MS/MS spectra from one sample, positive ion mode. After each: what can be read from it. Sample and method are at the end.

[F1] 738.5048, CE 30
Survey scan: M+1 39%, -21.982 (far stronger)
146.9812 100% [C2H5NaO4P+] | 555.4404 64% [C36H59O4+ (loss of C3H15NNaO4P)] | 679.4377 37% | 533.4562 25% [C34H61O4+] |
738.5048 20% [C39H74NNaO8P+ precursor] | 86.0962 19% [C5H12N+] | 368.3532 14% | 675.9313 14% |
179.9571 12% | 409.4771 12% [C29H61+]
ID: Ion formula probably C39H74NNaO8P+. tR 487 s.

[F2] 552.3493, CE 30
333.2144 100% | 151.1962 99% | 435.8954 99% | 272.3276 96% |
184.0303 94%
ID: Not annotated. tR 487 s.

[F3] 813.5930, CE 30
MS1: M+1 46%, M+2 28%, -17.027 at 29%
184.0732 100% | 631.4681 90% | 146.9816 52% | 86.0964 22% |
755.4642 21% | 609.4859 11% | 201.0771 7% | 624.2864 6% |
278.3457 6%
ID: Not annotated. tR 492 s.

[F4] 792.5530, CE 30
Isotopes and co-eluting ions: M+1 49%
184.0733 100% [C5H15NO4P+]
ID: Ion formula probably C45H79NO8P+. tR 494 s.

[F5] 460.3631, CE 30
159.0652 100% [C7H11O4+] | 88.1118 79% | 383.3151 73% [C23H43O4+ (loss of C2H7NO2)] | 120.8985 38% |
60.0552 36% | 193.8867 34%
ID: Composition C25H50NO6+; not identified further. (p = 0.96). tR 493 s.

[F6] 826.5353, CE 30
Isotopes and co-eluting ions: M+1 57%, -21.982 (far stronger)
643.4698 100% | 184.0731 71% | 146.9816 59% [C2H5NaO4P+] | 767.4623 22% [C43H69NaO8P+ (loss of C3H9N)] |
826.5273 11% [C46H78NNaO8P+ precursor] | 644.4736 10% | 621.4879 8% [C41H65O4+] | 768.4639 4%
ID: Ion C46H78NNaO8P+, likely [M+Na]+ of C46H78NO8P; structure open. Likely class: Glycerophospholipids. (p = 0.98). tR 497 s.

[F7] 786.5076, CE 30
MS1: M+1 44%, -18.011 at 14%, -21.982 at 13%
645.4871 100% [C43H65O4+ (loss of C2H8NO4P)] | 184.0734 73% [C5H15NO4P+] | 119.0854 45% [C9H11+] | 95.0856 43% [C7H11+] |
359.2583 42% [C23H35O3+] | 91.0545 30% [C7H7+] | 361.2734 29% [C23H37O3+] | 93.0698 24% [C7H9+] |
107.0852 24% [C8H11+] | 131.0858 23% [C10H11+]
ID: Composition C45H73NO8P+; not identified further. Likely class: Glycerophospholipids. (p = 1.00). tR 488 s.

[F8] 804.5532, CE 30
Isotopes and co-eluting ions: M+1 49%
184.0733 100% [C5H15NO4P+]
ID: Lipid PC 38:7 (C46H78NO8P, [M+H]+); chains and positions are not fixed. (p = 1.00). tR 494 s.

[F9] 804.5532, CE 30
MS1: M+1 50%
184.0734 100% [C5H15NO4P+]
ID: Lipid PC 38:7 (C46H78NO8P, [M+H]+); chains and positions are not fixed. (p = 1.00). tR 488 s.

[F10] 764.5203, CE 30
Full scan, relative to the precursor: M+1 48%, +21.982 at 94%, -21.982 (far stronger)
146.9817 100% [C2H5NaO4P+] | 581.4541 95% | 705.4471 38% [C38H67NaO8P+ (loss of C3H9N)] | 559.4710 31% [C36H63O4+] |
764.5226 27% [C41H76NNaO8P+ precursor] | 86.0964 23% [C5H12N+] | 184.0735 22% | 231.0732 7% |
219.0522 7%
ID: Ion C41H76NNaO8P+, likely [M+Na]+ of C41H76NO8P; structure open. Likely class: Glycerophospholipids. (p = 0.97). tR 494 s.

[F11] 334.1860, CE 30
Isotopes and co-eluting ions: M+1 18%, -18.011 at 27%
97.0646 100% [C6H9O+] | 113.0595 60% [C6H9O2+] | 101.0594 60% [C5H9O2+] | 131.0702 42% [C6H11O3+] |
115.0750 38% [C6H11O2+] | 99.0439 35% [C5H7O2+] | 95.0852 27% [C7H11+] | 169.0855 27% [C9H13O3+ (loss of C6H15NO4)] |
109.0645 26% [C7H9O+] | 111.0802 26% [C7H11O+]
ID: Composition C15H28NO7+; not identified further. (p = 0.98). tR 495 s.

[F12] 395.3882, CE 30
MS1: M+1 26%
97.1010 100% [C7H13+] | 83.0855 53% [C6H11+] | 111.1169 44% [C8H15+] | 69.0700 40% [C5H9+] |
57.0700 30% [C4H9+] | 125.1326 29% [C9H17+] | 71.0853 28% [C5H11+] | 85.1012 21% [C6H13+] |
77.9471 15% | 74.9170 14%
ID: Composition C26H51O2+; not identified further. (p = 0.98). tR 494 s.

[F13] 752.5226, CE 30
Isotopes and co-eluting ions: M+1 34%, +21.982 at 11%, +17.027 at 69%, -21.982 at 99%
184.0730 100% [C5H15NO4P+] | 583.4741 68% [C41H61NO+•] | 299.2566 42% [C18H35O3+] | 337.2740 28% [C21H37O3+] |
623.5071 26% | 170.0570 26% [C4H13NO4P+] | 132.0135 20% | 615.0994 18% |
416.9416 18%
ID: Lipid: PC 34:5 (C42H74NO8P, [M+H]+). tR 497 s.

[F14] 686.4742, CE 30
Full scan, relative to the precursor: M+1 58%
545.4567 100% [C35H61O4+ (loss of C2H8NO4P)] | 95.0854 10% [C7H11+] | 135.1174 9% [C10H15+] | 109.1016 9% [C8H13+] |
489.9702 8% | 411.3859 7%
ID: Fragments are those of a phosphatidylethanolamine. Mass fits PE 32:3, C37H68NO8P, as [M+H]+. tR 490 s.

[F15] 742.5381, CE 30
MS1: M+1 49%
184.0732 100% [C5H15NO4P+]
ID: Ion C41H77NO8P+, likely [M+H]+ of C41H76NO8P; structure open. Likely class: Glycerophospholipids. (p = 0.95). tR 492 s.

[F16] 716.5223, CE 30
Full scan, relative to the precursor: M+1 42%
184.0732 100% [C5H15NO4P+]
ID: Ion C39H75NO8P+, likely [M+H]+ of C39H74NO8P; structure open. Likely class: Glycerophospholipids. (p = 0.97). tR 492 s.

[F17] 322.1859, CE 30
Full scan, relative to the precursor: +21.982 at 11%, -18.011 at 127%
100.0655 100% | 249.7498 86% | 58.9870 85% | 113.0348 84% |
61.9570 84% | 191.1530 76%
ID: Unassigned. tR 493 s.

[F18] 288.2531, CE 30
106.0860 100% [C4H12NO2+ (loss of C12H22O)] | 88.0761 34% [C4H10NO+] | 227.2017 29% | 184.1694 20% [C11H22NO+ (loss of C5H12O2)] |
94.9380 19% | 162.8377 18%
ID: Lauryl diethanolamide, CCCCCCCCCCCC(=O)N(CCO)CCO or a close isomer (C16H33NO3, [M+H]+). Likely class: Fatty Acyls. (p = 0.96). tR 486 s.
Structure candidates for C16H33NO3 [M+H]+, most likely first: Lauryl diethanolamide, CCCCCCCCCCCC(=O)N(CCO)CCO (15%); none of these (85%)

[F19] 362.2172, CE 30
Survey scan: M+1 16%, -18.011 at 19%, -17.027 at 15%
113.0592 100% [C6H9O2+] | 97.0646 94% [C6H9O+] | 99.0436 83% [C5H7O2+] | 323.7836 82% |
186.9874 75%
ID: Composition C17H32NO7+; not identified further. (p = 0.91). tR 488 s.
Structure candidates for C17H28O7 [M+NH4]+, most likely first: [6-oxo-6-(2-prop-2-enoyloxyethoxy)hexyl] 6-hydroxyhexanoate, C=CC(=O)OCCOC(=O)CCCCCOC(=O)CCCCCO (18%); none of these (82%)

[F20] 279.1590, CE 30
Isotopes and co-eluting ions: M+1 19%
149.0231 100% [C8H5O3+ (loss of C8H18O)] | 62.0924 5% | 76.9724 5% | 76.9786 5%
ID: Composition C16H23O4+; not identified further. Likely class: Benzene and substituted derivatives. (p = 0.95). tR 494 s.
Structure candidates for C16H22O4 [M+H]+, most likely first: Diisobutyl phthalate, CC(C)COC(=O)c1ccccc1C(=O)OCC(C)C (26%); Dibutyl phthalate, CCCCOC(=O)c1ccccc1C(=O)OCCCC (6%); Octyl hydrogen phthalate, CCCCCCCCOC(=O)c1ccccc1C(=O)O (5%); none of these (63%)

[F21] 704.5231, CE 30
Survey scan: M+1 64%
184.0732 100% [C5H15NO4P+]
ID: Fragments are those of a phosphatidylcholine. Mass fits PC 30:1, C38H74NO8P, as [M+H]+. tR 490 s.

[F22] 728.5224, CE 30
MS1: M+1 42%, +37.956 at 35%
184.0732 100% [C5H15NO4P+] | 605.4561 5%
ID: Fragments are those of a phosphatidylcholine. Mass fits PC 32:3, C40H74NO8P, as [M+H]+. tR 488 s.

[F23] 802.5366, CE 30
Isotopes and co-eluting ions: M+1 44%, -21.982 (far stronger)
184.0732 100% | 619.4703 44% | 146.9817 43% [C2H5NaO4P+] | 743.4612 16% [C41H69NaO8P+ (loss of C3H9N)] |
86.0964 16% [C5H12N+] | 802.5366 10% [C44H78NNaO8P+ precursor] | 597.4845 10%
ID: Composition C44H78NNaO8P+; not identified further. Likely class: Glycerophospholipids. (p = 0.94). tR 491 s.

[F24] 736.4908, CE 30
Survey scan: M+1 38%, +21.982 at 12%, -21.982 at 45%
595.4725 100% [C39H63O4+ (loss of C2H8NO4P)] | 184.0735 91% [C5H15NO4P+] | 311.2580 73% [C19H35O3+] | 97.9663 33%
ID: Composition C41H71NO8P+; not identified further. Likely class: Glycerophospholipids. (p = 0.98). tR 494 s.

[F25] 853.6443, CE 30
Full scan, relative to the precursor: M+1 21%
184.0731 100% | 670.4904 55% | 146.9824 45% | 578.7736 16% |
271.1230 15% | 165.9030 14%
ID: Unassigned. tR 490 s.

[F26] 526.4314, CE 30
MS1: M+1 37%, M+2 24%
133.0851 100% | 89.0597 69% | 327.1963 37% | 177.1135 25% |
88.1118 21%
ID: Composition C27H60NO8+; not identified further. Likely class: Organooxygen compounds. (p = 0.94). tR 498 s.

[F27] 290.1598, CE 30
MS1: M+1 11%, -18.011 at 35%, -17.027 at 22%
169.0862 100% [C9H13O3+ (loss of C4H11NO3)] | 127.0751 32% [C7H11O2+ (loss of C6H13NO4)] | 286.1409 20%
ID: Composition C13H24NO6+; not identified further. (p = 0.91). tR 497 s.

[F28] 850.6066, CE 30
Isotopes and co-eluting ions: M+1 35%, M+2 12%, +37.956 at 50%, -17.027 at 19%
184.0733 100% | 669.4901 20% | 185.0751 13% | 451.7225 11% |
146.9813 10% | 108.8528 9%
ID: No annotation. tR 493 s.

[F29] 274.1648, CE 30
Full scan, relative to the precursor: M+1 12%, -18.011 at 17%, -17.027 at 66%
239.1283 100% [C13H19O4+ (loss of H2O + NH3)] | 113.0593 82% [C6H9O2+ (loss of C7H15NO3)] | 101.0594 59% [C5H9O2+ (loss of C8H15NO3)] | 193.1227 57% [C12H17O2+ (loss of CH7NO3)] |
93.0561 57%
ID: Ion C13H24NO5+, likely [M+NH4]+ of C13H20O5; structure open. (p = 0.93). tR 497 s.

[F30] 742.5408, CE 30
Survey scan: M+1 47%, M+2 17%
184.0731 100% [C5H15NO4P+] | 86.0962 4% [C5H12N+]
ID: Composition C41H77NO8P+; not identified further. Likely class: Glycerophospholipids. (p = 1.00). tR 486 s.

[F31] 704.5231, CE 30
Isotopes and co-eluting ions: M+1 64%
184.0731 100% [C5H15NO4P+]
ID: Fragments are those of a phosphatidylcholine. Mass fits PC 30:1, C38H74NO8P, as [M+H]+. Sum composition; the individual chains are not resolved. tR 490 s.

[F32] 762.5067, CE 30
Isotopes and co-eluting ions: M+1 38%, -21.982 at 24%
621.4871 100% [C41H65O4+ (loss of C2H8NO4P)] | 93.0697 18% [C7H9+] | 184.0722 17% [C5H15NO4P+] | 161.1330 16% [C12H17+] |
95.0852 15% [C7H11+] | 107.0855 14% [C8H11+] | 121.1012 13% [C9H13+] | 119.0854 12% [C9H11+] |
91.0543 11% [C7H7+] | 81.0698 11% [C6H9+]
ID: Composition C43H73NO8P+; not identified further. Likely class: Glycerophospholipids. (p = 1.00). tR 496 s.

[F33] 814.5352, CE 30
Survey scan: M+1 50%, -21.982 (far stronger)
631.4692 100% | 146.9815 61% [C2H5NaO4P+] | 184.0732 35% | 755.4615 27% [C42H69NaO8P+ (loss of C3H9N)] |
86.0962 23% [C5H12N+] | 814.5349 17% [C45H78NNaO8P+ precursor] | 632.4702 11% | 609.4901 9%
ID: Ion C45H78NNaO8P+, likely [M+Na]+ of C45H78NO8P; structure open. Likely class: Glycerophospholipids. (p = 0.99). tR 492 s.

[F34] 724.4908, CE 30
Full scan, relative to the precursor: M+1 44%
583.4714 100% [C38H63O4+ (loss of C2H8NO4P)] | 83.0857 10% [C6H11+] | 81.0700 10% [C6H9+] | 109.1014 8% [C8H13+] |
95.0851 8% [C7H11+] | 121.1014 7% [C9H13+] | 119.0856 7% [C9H11+] | 135.1166 7% [C10H15+] |
258.8848 6% | 173.2181 6%
ID: PE 35:5, C40H70NO8P, [M+H]+; phosphatidylethanolamine by its class-specific fragments. tR 498 s.

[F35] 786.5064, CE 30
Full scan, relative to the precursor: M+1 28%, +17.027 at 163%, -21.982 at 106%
184.0740 100% [C5H15NO4P+] | 645.4858 74% [C43H65O4+ (loss of C2H8NO4P)] | 119.0857 35% [C9H11+] | 148.8798 27% |
95.0851 27% [C7H11+] | 93.0701 21% [C7H9+]
ID: Composition C45H73NO8P+; not identified further. Likely class: Glycerophospholipids. (p = 0.95). tR 494 s.

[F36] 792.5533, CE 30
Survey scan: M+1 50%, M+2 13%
184.0733 100% [C5H15NO4P+]
ID: Ion formula probably C45H79NO8P+. tR 488 s.

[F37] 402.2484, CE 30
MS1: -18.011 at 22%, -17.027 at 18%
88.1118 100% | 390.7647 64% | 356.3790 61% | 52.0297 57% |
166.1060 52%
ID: Not annotated. tR 490 s.

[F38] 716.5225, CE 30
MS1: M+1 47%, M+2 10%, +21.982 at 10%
184.0731 100% [C5H15NO4P+]
ID: Composition C39H75NO8P+; not identified further. Likely class: Glycerophospholipids. (p = 0.97). tR 499 s.

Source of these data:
Acquired on: Thermo Orbitrap ID-X Tribrid
Study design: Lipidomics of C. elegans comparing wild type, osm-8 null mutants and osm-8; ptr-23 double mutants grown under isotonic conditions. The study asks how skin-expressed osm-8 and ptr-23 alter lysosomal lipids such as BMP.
Run type: pooled QC
Method: positive mode lipidomics, C18
Sample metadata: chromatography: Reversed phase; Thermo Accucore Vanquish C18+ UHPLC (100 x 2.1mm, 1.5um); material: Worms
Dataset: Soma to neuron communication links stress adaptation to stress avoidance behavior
